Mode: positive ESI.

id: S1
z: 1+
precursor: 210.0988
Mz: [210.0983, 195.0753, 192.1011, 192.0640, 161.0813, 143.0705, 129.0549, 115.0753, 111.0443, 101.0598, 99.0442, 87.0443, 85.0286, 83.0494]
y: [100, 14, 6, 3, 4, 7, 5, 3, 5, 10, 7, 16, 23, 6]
assignment: ["precursor", "C7H9N5O2+•", null, "C8H8N4O2+•", null, null, null, null, null, "C5H9O2+", "C5H7O2+", "C4H7O2+", "C4H5O2+", "C5H7O+"]
Assignment: C8H12N5O2+; most likely C8H11N5O2 as [M+H]+. No structure assigned. (p = 0.96). Observed at 93 s.

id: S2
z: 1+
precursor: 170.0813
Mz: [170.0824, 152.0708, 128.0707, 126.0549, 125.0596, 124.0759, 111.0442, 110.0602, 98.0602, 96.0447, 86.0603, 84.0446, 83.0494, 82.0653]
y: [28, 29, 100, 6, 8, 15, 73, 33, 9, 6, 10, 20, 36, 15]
assignment: ["precursor", "C8H10NO2+ (H2O lost)", "C6H10NO2+ (C2H2O lost)", "C6H8NO2+ (C2H4O lost)", "C7H9O2+ (CH3NO lost)", "C7H10NO+ (CH2O2 lost)", "C6H7O2+ (C2H5NO lost)", "C6H8NO+ (C2H4O2 lost)", "C5H8NO+ (C3H4O2 lost)", "C5H6NO+ (C3H6O2 lost)", "C4H8NO+ (C4H4O2 lost)", "C4H6NO+ (C4H6O2 lost)", "C5H7O+ (C3H5NO2 lost)", "C5H8N+ (C3H4O3 lost)"]
Assignment: The ion is C8H12NO3+. May be an in-source fragment. (p = 1.00). Observed at 94 s.

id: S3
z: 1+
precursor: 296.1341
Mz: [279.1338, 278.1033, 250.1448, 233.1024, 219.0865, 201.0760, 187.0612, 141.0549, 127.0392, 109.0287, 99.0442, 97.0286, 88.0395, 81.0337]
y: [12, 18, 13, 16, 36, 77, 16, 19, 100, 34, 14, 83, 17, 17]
assignment: [null, null, null, "C10H17O6+ (CH5NO2 lost)", "C9H15O6+ (C2H7NO2 lost)", "C9H13O5+ (C2H9NO3 lost)", "C8H11O5+", "C7H9O3+", "C6H7O3+", "C6H5O2+", "C5H7O2+", "C5H5O2+", null, "C5H5O+"]
Assignment: C11H22NO8+; most likely C11H18O8 as [M+NH4]+. No structure assigned. (p = 0.98). Observed at 106 s.

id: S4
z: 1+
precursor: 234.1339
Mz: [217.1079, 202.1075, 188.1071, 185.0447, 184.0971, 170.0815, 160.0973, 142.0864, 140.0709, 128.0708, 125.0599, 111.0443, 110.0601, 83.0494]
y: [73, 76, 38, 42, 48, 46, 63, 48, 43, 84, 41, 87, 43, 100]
assignment: ["C10H17O5+ (NH3 lost)", "C9H16NO4+ (CH4O lost)", null, null, "C9H14NO3+ (CH6O2 lost)", "C8H12NO3+ (C2H8O2 lost)", "C7H14NO3+ (C3H6O2 lost)", "C7H12NO2+ (C3H8O3 lost)", "C7H10NO2+ (C3H10O3 lost)", "C6H10NO2+", "C7H9O2+", "C6H7O2+", "C6H8NO+", "C5H7O+"]
Assignment: The ion is C10H20NO5+. Likely class: Organooxygen compounds. (p = 1.00). Observed at 117 s.

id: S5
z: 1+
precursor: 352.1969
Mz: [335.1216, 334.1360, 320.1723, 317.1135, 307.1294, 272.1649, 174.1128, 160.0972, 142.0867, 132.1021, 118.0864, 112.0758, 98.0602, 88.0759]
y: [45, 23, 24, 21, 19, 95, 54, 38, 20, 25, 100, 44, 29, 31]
assignment: [null, null, null, null, null, null, "C8H16NO3+", "C7H14NO3+", "C7H12NO2+", "C6H14NO2+", "C5H12NO2+", "C6H10NO+", "C5H8NO+", "C4H10NO+"]
Assignment: C15H30NO8+; most likely C15H29NO8 as [M+H]+. No structure assigned. Likely class: Organooxygen compounds. (p = 0.93). Observed at 118 s.

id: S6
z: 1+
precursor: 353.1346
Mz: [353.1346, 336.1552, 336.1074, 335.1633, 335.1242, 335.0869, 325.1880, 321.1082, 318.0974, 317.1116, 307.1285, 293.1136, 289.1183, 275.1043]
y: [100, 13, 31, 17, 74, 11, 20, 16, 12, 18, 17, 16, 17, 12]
assignment: ["precursor", null, "C16H18NO7+ (NH3 lost)", null, "C16H19N2O6+ (H2O lost)", null, null, "C15H17N2O6+ (CH4O lost)", "C16H16NO6+ (H2O + NH3 lost)", null, "C15H19N2O5+ (CH2O2 lost)", "C14H17N2O5+ (C2H4O2 lost)", "C15H17N2O4+ (CH2O2 + H2O lost)", null]
Assignment: Tentative composition C16H21N2O7+. (p = 0.85). Observed at 126 s.

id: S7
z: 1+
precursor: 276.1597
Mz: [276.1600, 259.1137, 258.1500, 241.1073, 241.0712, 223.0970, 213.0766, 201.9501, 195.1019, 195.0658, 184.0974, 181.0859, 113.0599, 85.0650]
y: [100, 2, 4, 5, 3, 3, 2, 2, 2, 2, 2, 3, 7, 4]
assignment: ["precursor", null, "C16H20NO2+ (H2O lost)", null, null, null, null, null, "C11H15O3+ (C5H7N lost)", null, "C9H14NO3+ (C7H8 lost)", "C10H13O3+ (C6H9N lost)", "C6H9O2+", "C5H9O+"]
Assignment: The ion is C16H22NO3+. (p = 1.00). Observed at 134 s.

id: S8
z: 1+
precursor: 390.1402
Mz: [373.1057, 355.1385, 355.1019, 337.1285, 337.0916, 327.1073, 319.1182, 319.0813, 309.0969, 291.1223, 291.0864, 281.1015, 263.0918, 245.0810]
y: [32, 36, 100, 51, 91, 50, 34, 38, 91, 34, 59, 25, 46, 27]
assignment: [null, null, "C16H19O9+ (H2O + NH3 lost)", null, "C16H17O8+ (2 H2O + NH3 lost)", "C15H19O8+ (CH5NO2 lost)", null, "C16H15O7+ (H9NO3 lost)", "C15H17O7+ (CH7NO3 lost)", null, "C15H15O6+ (CH9NO4 lost)", "C14H17O6+", "C14H15O5+", "C14H13O4+"]
Assignment: C16H24NO10+; most likely C16H20O10 as [M+NH4]+. No structure assigned. (p = 0.97). Observed at 147 s.

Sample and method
Source given for the study: Ocean Environmental Samples
Acquired on: Q Exactive
Method: Q Exactive LC-MS
Study: 220420 PlumesBlooms EnvMetabOrbi
Tags: Ocean
Repository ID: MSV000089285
